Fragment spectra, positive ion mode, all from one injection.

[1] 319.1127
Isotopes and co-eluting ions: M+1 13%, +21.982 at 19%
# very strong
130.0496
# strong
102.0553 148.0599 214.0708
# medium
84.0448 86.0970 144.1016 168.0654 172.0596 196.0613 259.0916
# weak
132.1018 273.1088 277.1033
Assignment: C12H19N2O8+; most likely C12H18N2O8 as [M+H]+. No structure assigned. Class: Carboxylic acids and derivatives. Retention time: 166 s. Energy setting: 30.
Peak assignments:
  84.0448 C4H6NO+
  86.0970 C5H12N+
  102.0553 C4H8NO2+
  130.0496 C5H8NO3+
  144.1016 C7H14NO2+
  168.0654 C8H10NO3+
  196.0613 C9H10NO4+
  214.0708 C9H12NO5+
Candidates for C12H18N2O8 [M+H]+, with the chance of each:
  CC(=O)NC(CCC(=O)NC(CCC(=O)O)C(=O)O)C(=O)O (in silico) (0.19)
  CC(=O)NC(CCC(=O)O)C(=O)NC(CCC(=O)O)C(=O)O (0.04)
  not listed (0.77)

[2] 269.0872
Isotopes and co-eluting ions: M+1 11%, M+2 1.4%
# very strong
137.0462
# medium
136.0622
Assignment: Inosine, O=c1nc[nH]c2c1ncn2C1OC(CO)C(O)C1O; C10H12N4O5, [M+H]+. No standard was run. Class: Purine nucleosides. Retention time: 174 s. Energy setting: 30.
Peak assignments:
  137.0462 C5H5N4O+
Candidates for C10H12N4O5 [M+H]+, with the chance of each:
  Inosine, O=c1nc[nH]c2c1ncn2C1OC(CO)C(O)C1O (0.91)
  not listed (0.09)

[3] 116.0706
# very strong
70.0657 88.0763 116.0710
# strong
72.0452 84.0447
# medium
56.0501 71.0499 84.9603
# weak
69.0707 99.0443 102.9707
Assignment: C5H10NO2+; most likely C5H9NO2 as [M+H]+. No structure assigned. Retention time: 175 s. Energy setting: 30.
Peak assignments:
  56.0501 C3H6N+ (loss of C2H4O2)
  70.0657 C4H8N+ (loss of CH2O2)
  71.0499 C4H7O+ (loss of CH3NO)
  72.0452 C3H6NO+ (loss of C2H4O)
  84.0447 C4H6NO+ (loss of CH4O)
  88.0763 C4H10NO+ (loss of CO)
  116.0710 precursor

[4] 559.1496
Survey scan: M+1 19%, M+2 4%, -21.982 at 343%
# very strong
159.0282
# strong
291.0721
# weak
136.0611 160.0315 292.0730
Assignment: Composition C20H24N8NaO10+; not identified further. Class: Purine nucleosides. Retention time: 176 s. Energy setting: 30.
Peak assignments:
  159.0282 C5H4N4NaO+
Candidates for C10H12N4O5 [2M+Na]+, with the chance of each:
  Inosine, O=c1nc[nH]c2c1ncn2C1OC(CO)C(O)C1O (0.30)
  not listed (0.70)

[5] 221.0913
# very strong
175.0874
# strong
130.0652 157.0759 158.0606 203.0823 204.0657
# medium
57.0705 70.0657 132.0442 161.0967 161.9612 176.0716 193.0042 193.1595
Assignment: C11H13N2O3+; most likely C11H12N2O3 as [M+H]+. No structure assigned. Retention time: 178 s. Energy setting: 30.
Peak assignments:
  57.0705 C4H9+
  70.0657 C4H8N+
  130.0652 C9H8N+ (loss of C2H5NO3)
  132.0442 C8H6NO+ (loss of C3H7NO2)
  157.0759 C10H9N2+ (loss of CH2O2 + H2O)
  158.0606 C10H8NO+ (loss of CH5NO2)
  175.0874 C10H11N2O+ (loss of CH2O2)
  176.0716 C10H10NO2+ (loss of CH3NO)
  203.0823 C11H11N2O2+ (loss of H2O)
  204.0657 C11H10NO3+ (loss of NH3)
Candidates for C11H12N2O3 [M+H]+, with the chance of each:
  Oxindolylalanine, NC(CC1C(=O)Nc2ccccc21)C(=O)O (0.45)
  O=C(O)C1CC2c3ccccc3NOC2N1 (0.04)
  2-(3-amino-2-oxo-3,4-dihydro-1H-quinolin-4-yl)acetic acid, NC1C(=O)Nc2ccccc2C1CC(=O)O (0.04)
  O=C(O)C1CC2(O)c3ccccc3NC2N1 (0.03)
  not listed (0.44)

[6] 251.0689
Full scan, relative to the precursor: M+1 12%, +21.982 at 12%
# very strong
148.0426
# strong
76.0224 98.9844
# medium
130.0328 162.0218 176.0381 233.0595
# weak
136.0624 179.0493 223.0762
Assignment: C8H15N2O5S+; most likely C8H14N2O5S as [M+H]+. No structure assigned. Class: Carboxylic acids and derivatives. Retention time: 180 s. Energy setting: 30.
Peak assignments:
  76.0224 C2H6NS+
  130.0328 C5H8NOS+
  148.0426 C5H10NO2S+
  162.0218 C5H8NO3S+ (loss of C3H7NO2)
  176.0381 C6H10NO3S+ (loss of C2H5NO2)
  233.0595 C8H13N2O4S+ (loss of H2O)
Candidates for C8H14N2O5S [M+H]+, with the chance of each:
  CC(O)C(=O)NC(CS)C(=O)NCC(=O)O (in silico) (0.21)
  not listed (0.79)

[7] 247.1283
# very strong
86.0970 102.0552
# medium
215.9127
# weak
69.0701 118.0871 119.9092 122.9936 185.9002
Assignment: C10H19N2O5+; most likely C10H18N2O5 as [M+H]+. No structure assigned. Class: Carboxylic acids and derivatives. Retention time: 188 s. Energy setting: 30.
Peak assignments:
  86.0970 C5H12N+
  102.0552 C4H8NO2+
Candidates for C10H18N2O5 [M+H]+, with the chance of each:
  Leu-Asp, CC(C)CC(N)C(=O)NC(CC(=O)O)C(=O)O (0.32)
  Ile-Asp, CCC(C)C(N)C(=O)NC(CC(=O)O)C(=O)O (0.11)
  not listed (0.57)

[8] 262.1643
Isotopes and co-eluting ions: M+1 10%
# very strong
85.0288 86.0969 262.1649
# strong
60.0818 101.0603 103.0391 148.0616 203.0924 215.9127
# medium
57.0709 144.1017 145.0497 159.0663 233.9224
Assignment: Level 3: CAR 5:0;O | C12H23NO5 | [M+H]+. Retention time: 193 s. Energy setting: 30.
Peak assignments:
  57.0709 C4H9+
  60.0818 C3H10N+
  85.0288 C4H5O2+
  86.0969 C5H12N+
  101.0603 C5H9O2+
  103.0391 C4H7O3+
  144.1017 C7H14NO2+
  145.0497 C6H9O4+
  148.0616 C5H10NO4+
  159.0663 C7H11O4+
  203.0924 C9H15O5+ (loss of C3H9N)
  262.1649 precursor

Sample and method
Species: Homo sapiens
Mass spectrometer: Agilent 6545 QTOF
Strain: MDA-MB-231
Material: breast cancer cells
Genotype: control (empty vector)
Extract: 80% methanol
Sample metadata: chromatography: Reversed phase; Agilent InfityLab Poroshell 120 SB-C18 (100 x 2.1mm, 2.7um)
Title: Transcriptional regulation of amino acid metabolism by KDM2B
